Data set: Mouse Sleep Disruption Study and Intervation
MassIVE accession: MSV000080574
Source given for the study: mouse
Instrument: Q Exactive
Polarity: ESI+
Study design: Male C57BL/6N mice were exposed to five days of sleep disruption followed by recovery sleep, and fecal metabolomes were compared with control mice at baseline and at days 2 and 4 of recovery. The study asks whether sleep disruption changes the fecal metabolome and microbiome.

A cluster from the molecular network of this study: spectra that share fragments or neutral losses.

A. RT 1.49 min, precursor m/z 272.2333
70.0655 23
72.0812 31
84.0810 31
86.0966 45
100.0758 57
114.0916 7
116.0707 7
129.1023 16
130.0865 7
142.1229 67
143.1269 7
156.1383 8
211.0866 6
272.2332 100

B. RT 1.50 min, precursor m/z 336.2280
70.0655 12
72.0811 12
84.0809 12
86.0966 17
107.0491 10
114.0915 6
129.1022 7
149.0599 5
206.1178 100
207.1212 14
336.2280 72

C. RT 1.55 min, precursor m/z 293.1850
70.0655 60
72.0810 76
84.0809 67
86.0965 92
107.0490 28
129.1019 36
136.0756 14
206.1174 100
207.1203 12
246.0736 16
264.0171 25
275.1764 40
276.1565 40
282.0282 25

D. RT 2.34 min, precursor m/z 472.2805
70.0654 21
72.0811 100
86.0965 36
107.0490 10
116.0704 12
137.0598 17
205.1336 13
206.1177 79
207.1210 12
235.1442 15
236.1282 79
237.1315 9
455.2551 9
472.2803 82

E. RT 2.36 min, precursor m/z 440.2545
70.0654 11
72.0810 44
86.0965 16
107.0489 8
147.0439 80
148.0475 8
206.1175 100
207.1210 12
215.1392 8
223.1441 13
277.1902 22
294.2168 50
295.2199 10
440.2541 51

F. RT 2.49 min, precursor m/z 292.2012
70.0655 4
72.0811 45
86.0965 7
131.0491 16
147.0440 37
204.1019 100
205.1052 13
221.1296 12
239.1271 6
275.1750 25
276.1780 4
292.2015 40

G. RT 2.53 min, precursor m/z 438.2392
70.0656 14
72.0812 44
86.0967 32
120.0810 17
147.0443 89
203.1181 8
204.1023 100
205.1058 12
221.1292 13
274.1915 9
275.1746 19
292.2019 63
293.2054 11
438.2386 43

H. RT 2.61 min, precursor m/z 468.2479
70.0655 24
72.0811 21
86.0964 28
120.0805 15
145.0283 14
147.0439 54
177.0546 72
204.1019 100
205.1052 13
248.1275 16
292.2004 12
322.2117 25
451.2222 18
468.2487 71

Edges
G to E: +2.0153, +H2
G to H: +30.0087, +CH2O
F to G: +146.0381, +C9H6O2
E to D: +32.0260, +CH4O
B to D: +136.0525, +C8H8O2
A to B: +63.9947, +C4O
C to B: +43.0430, +C2H5N

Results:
G: C25H31N3O4, [M+H]+: Dicoumaroyl Spermidine or an isomer (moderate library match). O=C(C=Cc1ccc(O)cc1)NCCCCNCCCNC(=O)C=Cc1ccc(O)cc1. Belongs to Benzenoids / Benzene and substituted derivatives.
E: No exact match. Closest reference: Dicoumaroyl Spermidine, O=C(C=Cc1ccc(O)cc1)NCCCCNCCCNC(=O)C=Cc1ccc(O)cc1 ([M+H]+ 438.2387), shifted by +2.0157 (+H2). That gives C25H33N3O4 ([M+H]+). The scaffold is a hypothesis.
H: Composition C26H34N3O5+; not identified further.
F: Level 3: related to the [M+H]+ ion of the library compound, NCCCCNCCCNC(=O)C=Cc1ccccc1, with +O (+15.9949 Da). Ion C16H26N3O2+, neutral C16H25N3O2. Most simply an extra oxygen (hydroxylated or oxidized form), position undetermined. The link is tentative.
D: C26H38N3O5+; most likely C26H37N3O5 as [M+H]+. No structure assigned. Class: Phenols.
B: C18H30N3O3+; most likely C18H29N3O3 as [M+H]+. No structure assigned.
A: C14H30N3O2+; most likely C14H29N3O2 as [M+H]+. No structure assigned.
C: Composition C16H25N2O3+; not identified further.
